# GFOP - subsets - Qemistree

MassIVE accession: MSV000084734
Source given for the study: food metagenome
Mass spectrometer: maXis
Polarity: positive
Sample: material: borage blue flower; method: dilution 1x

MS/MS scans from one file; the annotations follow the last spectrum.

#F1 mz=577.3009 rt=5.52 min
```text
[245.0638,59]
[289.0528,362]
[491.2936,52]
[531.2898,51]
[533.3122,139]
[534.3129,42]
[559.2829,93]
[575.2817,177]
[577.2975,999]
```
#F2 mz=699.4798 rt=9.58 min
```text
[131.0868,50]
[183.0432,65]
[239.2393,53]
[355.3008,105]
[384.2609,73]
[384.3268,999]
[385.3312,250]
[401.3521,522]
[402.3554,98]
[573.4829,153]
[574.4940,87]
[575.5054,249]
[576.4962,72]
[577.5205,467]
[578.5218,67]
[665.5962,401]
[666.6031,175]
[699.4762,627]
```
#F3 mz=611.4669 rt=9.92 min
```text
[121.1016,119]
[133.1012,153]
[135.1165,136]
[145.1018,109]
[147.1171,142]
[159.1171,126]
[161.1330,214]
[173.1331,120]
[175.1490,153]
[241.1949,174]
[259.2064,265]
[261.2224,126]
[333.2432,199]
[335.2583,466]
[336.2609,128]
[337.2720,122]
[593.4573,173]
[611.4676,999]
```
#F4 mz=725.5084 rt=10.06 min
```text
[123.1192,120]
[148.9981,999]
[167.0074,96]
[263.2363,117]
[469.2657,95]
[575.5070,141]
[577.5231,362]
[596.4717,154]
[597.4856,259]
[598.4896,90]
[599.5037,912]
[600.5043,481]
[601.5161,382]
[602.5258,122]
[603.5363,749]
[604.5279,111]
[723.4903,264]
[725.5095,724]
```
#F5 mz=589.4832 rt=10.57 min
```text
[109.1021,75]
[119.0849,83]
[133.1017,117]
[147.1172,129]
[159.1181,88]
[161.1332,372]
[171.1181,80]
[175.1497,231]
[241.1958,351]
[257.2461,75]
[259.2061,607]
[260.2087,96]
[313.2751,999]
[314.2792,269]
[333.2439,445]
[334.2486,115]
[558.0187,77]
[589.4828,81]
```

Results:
F1 (577.3009): No confident match or formula.
F2 (699.4798): No confident match or formula.
F3 (611.4669): Main product ions: 335.2583 C21H35O3+, 259.2064 C18H27O+, 161.1330 C12H17+. The ion is C39H63O5+.
F4 (725.5084): Unknown.
F5 (589.4832): Fragment formulas: 333.2439 C21H33O3+, 313.2751 C19H37O3+, 259.2061 C18H27O+, 161.1332 C12H17+. Ion C37H65O5+, likely [M+H]+ of C37H64O5; structure open. Class: Glycerolipids.
